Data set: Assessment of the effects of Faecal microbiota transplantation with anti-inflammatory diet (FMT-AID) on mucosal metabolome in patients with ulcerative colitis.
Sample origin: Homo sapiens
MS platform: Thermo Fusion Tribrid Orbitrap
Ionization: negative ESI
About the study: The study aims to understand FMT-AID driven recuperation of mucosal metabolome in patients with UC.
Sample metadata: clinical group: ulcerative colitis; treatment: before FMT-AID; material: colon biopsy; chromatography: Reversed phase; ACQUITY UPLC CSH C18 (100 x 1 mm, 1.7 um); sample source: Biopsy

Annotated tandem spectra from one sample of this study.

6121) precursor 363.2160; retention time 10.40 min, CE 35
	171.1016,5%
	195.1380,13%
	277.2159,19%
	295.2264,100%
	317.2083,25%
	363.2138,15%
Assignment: Composition C19H32NaO5-; not identified further. Another ion of the same compound would help confirm this.
Assigned peaks: m/z 171.1016 C9H15O3- | m/z 195.1380 C12H19O2- | m/z 277.2159 C18H29O2- | m/z 295.2264 C18H31O3- | m/z 317.2083 C18H30NaO3- | m/z 363.2138 precursor

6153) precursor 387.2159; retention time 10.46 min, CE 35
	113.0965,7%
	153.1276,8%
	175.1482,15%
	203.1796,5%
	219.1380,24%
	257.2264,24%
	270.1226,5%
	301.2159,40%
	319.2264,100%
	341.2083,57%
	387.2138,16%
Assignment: Composition C21H32NaO5-; not identified further. Another ion of the same compound would help confirm this.
Assigned peaks: m/z 113.0965 C7H13O- | m/z 153.1276 C10H17O- | m/z 175.1482 C13H19- | m/z 203.1796 C15H23- | m/z 219.1380 C14H19O2- | m/z 257.2264 C19H29- | m/z 301.2159 C20H29O2- | m/z 319.2264 C20H31O3- | m/z 341.2083 C20H30NaO3- | m/z 387.2138 precursor

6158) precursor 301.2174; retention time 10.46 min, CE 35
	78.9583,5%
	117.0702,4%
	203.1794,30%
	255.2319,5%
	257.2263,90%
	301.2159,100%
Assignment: Composition C20H29O2-; not identified further.
Assigned peaks: m/z 117.0702 C9H9- | m/z 203.1794 C15H23- | m/z 257.2263 C19H29- | m/z 301.2159 precursor

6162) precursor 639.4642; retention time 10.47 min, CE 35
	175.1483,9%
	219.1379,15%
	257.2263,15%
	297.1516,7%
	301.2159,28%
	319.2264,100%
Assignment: Composition C40H63O6-; not identified further.
Assigned peaks: m/z 175.1483 C13H19- | m/z 219.1379 C14H19O2- | m/z 257.2263 C19H29- | m/z 301.2159 C20H29O2- | m/z 319.2264 C20H31O3-

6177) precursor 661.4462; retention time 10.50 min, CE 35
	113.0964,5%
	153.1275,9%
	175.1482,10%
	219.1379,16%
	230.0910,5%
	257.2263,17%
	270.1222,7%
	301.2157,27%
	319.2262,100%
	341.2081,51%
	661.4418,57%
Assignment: Composition C40H62NaO6-; not identified further. Another ion of the same compound would help confirm this.
Assigned peaks: m/z 113.0964 C7H13O- | m/z 153.1275 C10H17O- | m/z 175.1482 C13H19- | m/z 219.1379 C14H19O2- | m/z 257.2263 C19H29- | m/z 301.2157 C20H29O2- | m/z 319.2262 C20H31O3- | m/z 341.2081 C20H30NaO3- | m/z 661.4418 precursor

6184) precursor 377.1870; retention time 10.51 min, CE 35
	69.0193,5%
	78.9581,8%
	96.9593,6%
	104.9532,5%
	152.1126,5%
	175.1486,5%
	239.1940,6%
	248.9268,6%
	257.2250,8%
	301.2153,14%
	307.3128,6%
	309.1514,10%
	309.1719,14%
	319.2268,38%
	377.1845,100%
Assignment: Composition C20H31ClNaO3-; not identified further. Another ion of the same compound would help confirm this.
Assigned peaks: m/z 78.9581 CClO2- | m/z 175.1486 C13H19- | m/z 257.2250 C19H29- | m/z 301.2153 C20H29O2- | m/z 319.2268 C20H31O3- | m/z 377.1845 precursor

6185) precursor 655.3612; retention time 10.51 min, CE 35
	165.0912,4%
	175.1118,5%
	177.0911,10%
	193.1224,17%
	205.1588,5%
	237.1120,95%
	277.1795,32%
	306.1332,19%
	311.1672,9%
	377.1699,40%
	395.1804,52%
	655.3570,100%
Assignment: C36H51N2O9-; most likely C36H52N2O9 as [M-H]-. No structure assigned. Likely class: Carboxylic acids and derivatives.
Assigned peaks: m/z 165.0912 C10H13O2- | m/z 175.1118 C12H15O- | m/z 177.0911 C11H13O2- | m/z 193.1224 C12H17O2- | m/z 205.1588 C14H21O- | m/z 237.1120 C13H17O4- | m/z 277.1795 C17H25O3- | m/z 306.1332 C16H20NO5- | m/z 377.1699 C19H25N2O6- | m/z 395.1804 C19H27N2O7- | m/z 655.3570 precursor

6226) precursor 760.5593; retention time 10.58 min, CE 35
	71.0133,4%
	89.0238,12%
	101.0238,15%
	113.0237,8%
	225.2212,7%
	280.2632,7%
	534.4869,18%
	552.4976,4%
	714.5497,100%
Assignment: Lipid HexCer 34:1;O3 (C40H77NO9, [M+HCOO]-); chains and positions are not fixed.
Assigned peaks: m/z 71.0133 C3H3O2- | m/z 89.0238 C3H5O3- | m/z 101.0238 C4H5O3- | m/z 113.0237 C5H5O3- | m/z 225.2212 C15H29O- | m/z 280.2632 C18H34NO- | m/z 534.4869 C34H64NO3- | m/z 552.4976 C34H66NO4- | m/z 714.5497 C40H76NO9-

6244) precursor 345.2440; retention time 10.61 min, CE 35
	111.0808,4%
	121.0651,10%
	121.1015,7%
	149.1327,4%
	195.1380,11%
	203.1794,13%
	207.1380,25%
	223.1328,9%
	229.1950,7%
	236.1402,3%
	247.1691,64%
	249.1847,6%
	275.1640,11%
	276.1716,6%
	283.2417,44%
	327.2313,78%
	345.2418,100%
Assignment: Composition C22H33O3-; not identified further.
Assigned peaks: m/z 111.0808 C7H11O- | m/z 121.0651 C8H9O- | m/z 121.1015 C9H13- | m/z 149.1327 C11H17- | m/z 195.1380 C12H19O2- | m/z 203.1794 C15H23- | m/z 207.1380 C13H19O2- | m/z 223.1328 C13H19O3- | m/z 229.1950 C17H25- | m/z 247.1691 C16H23O2- | m/z 249.1847 C16H25O2- | m/z 275.1640 C17H23O3- | m/z 283.2417 C21H31- | m/z 327.2313 C22H31O2- | m/z 345.2418 precursor

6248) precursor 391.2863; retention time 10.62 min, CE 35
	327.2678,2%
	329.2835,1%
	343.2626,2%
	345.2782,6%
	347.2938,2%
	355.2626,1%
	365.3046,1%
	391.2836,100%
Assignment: Deoxycholic acid, C24H40O4, [M-H]-, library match (level 2). SMILES CC(CCC(=O)O)C1CCC2C3CCC4CC(O)CCC4(C)C3CC(O)C12C.
Assigned peaks: m/z 327.2678 C23H35O- | m/z 329.2835 C23H37O- | m/z 343.2626 C23H35O2- | m/z 345.2782 C23H37O2- | m/z 347.2938 C23H39O2- | m/z 355.2626 C24H35O2- | m/z 391.2836 precursor

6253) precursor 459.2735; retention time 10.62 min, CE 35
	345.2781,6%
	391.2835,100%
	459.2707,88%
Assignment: Composition C25H40NaO6-; not identified further. Another ion of the same compound would help confirm this.
Assigned peaks: m/z 345.2781 C23H37O2- | m/z 391.2835 C24H39O4- | m/z 459.2707 precursor

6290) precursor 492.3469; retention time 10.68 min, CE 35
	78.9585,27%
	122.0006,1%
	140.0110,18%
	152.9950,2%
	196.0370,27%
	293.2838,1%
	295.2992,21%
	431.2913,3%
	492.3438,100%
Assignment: Composition C25H51NO6P-; not identified further.
Assigned peaks: m/z 78.9585 O3P- | m/z 122.0006 C2H5NO3P- | m/z 140.0110 C2H7NO4P- | m/z 152.9950 C3H6O5P- | m/z 196.0370 C5H11NO5P- | m/z 293.2838 C20H37O- | m/z 295.2992 C20H39O- | m/z 431.2913 C23H44O5P- | m/z 492.3438 precursor

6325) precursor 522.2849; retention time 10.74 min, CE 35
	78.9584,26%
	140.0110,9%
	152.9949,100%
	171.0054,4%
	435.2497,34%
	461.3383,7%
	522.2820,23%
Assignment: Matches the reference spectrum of LPS 18:1: C24H46NO9P, ion [M-H]-. The chain is known only by its carbons and double bonds.
Assigned peaks: m/z 78.9584 O3P- | m/z 152.9949 C3H6O5P- | m/z 171.0054 C3H8O6P- | m/z 435.2497 C21H40O7P- | m/z 522.2820 precursor

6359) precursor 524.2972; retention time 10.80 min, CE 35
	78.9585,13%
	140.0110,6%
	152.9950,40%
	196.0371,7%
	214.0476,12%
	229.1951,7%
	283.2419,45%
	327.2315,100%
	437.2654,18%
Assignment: Composition C24H47NO9P-; not identified further.
Assigned peaks: m/z 78.9585 O3P- | m/z 140.0110 C2H7NO4P- | m/z 152.9950 C3H6O5P- | m/z 196.0371 C5H11NO5P- | m/z 214.0476 C5H13NO6P- | m/z 229.1951 C17H25- | m/z 283.2419 C21H31- | m/z 327.2315 C22H31O2- | m/z 437.2654 C21H42O7P-

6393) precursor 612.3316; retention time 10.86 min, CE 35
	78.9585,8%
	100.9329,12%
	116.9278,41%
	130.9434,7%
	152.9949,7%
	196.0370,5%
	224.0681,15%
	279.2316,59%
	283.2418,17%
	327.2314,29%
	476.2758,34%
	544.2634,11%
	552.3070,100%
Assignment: [M+HCOO]- of LPC 22:6, C30H50NO7P (rule-based lipid annotation).
Assigned peaks: m/z 78.9585 O3P- | m/z 152.9949 C3H6O5P- | m/z 196.0370 C5H11NO5P- | m/z 224.0681 C7H15NO5P- | m/z 279.2316 C18H31O2- | m/z 283.2418 C21H31- | m/z 327.2314 C22H31O2- | m/z 544.2634 C26H43NO9P- | m/z 552.3070 C29H47NO7P-

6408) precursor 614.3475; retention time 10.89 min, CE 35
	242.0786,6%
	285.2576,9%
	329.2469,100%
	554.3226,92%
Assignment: [M+HCOO]- of LPC 22:5, C30H52NO7P (rule-based lipid annotation). Double-bond position and branching are not determined.
Assigned peaks: m/z 242.0786 C7H17NO6P- | m/z 285.2576 C21H33- | m/z 329.2469 C22H33O2- | m/z 554.3226 C29H49NO7P-

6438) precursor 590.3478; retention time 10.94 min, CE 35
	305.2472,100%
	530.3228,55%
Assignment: Level 3: LPC 20:3 | C28H52NO7P | [M+HCOO]-. The chain is known only by its carbons and double bonds.
Assigned peaks: m/z 305.2472 C20H33O2- | m/z 530.3228 C27H49NO7P-

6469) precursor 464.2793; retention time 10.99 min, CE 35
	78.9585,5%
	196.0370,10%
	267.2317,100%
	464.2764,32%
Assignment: lysophosphatidylethanolamine; LPE 17:1; C22H44NO7P; [M-H]-. The chain is known only by its carbons and double bonds.
Assigned peaks: m/z 78.9585 O3P- | m/z 196.0370 C5H11NO5P- | m/z 267.2317 C17H31O2- | m/z 464.2764 precursor

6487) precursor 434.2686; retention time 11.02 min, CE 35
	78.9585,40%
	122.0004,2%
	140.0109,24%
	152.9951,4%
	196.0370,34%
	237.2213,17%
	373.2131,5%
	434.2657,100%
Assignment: Composition C21H41NO6P-; not identified further.
Assigned peaks: m/z 78.9585 O3P- | m/z 122.0004 C2H5NO3P- | m/z 140.0109 C2H7NO4P- | m/z 152.9951 C3H6O5P- | m/z 196.0370 C5H11NO5P- | m/z 237.2213 C16H29O- | m/z 373.2131 C19H34O5P- | m/z 434.2657 precursor

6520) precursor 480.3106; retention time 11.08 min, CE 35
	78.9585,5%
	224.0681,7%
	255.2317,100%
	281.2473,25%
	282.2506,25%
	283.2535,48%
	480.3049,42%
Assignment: Composition C23H47NO7P-; not identified further.
Assigned peaks: m/z 78.9585 O3P- | m/z 224.0681 C7H15NO5P- | m/z 255.2317 C16H31O2- | m/z 281.2473 C18H33O2- | m/z 480.3049 precursor

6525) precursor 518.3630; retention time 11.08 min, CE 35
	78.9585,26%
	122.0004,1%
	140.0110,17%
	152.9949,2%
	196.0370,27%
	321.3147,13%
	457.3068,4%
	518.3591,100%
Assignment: Composition C27H53NO6P-; not identified further. Likely class: Glycerophospholipids.
Assigned peaks: m/z 78.9585 O3P- | m/z 122.0004 C2H5NO3P- | m/z 140.0110 C2H7NO4P- | m/z 152.9949 C3H6O5P- | m/z 196.0370 C5H11NO5P- | m/z 321.3147 C22H41O- | m/z 457.3068 C25H46O5P- | m/z 518.3591 precursor

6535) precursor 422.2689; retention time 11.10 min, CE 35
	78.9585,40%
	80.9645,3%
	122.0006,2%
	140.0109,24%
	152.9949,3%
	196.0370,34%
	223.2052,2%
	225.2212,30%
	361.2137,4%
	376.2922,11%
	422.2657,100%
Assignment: Composition C20H41NO6P-; not identified further.
Assigned peaks: m/z 78.9585 O3P- | m/z 122.0006 C2H5NO3P- | m/z 140.0109 C2H7NO4P- | m/z 152.9949 C3H6O5P- | m/z 196.0370 C5H11NO5P- | m/z 223.2052 C15H27O- | m/z 225.2212 C15H29O- | m/z 361.2137 C18H34O5P- | m/z 422.2657 precursor

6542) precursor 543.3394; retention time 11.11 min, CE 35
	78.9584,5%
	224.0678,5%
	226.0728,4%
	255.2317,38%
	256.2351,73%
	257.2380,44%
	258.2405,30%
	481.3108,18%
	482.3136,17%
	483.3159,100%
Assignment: No confident match or formula.

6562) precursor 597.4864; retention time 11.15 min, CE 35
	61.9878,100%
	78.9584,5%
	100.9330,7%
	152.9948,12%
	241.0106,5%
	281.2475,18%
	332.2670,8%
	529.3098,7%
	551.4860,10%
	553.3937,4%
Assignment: No confident match or formula.

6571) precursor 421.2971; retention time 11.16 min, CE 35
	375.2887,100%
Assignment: Composition C25H41O5-; not identified further.
Assigned peaks: m/z 375.2887 C24H39O3-
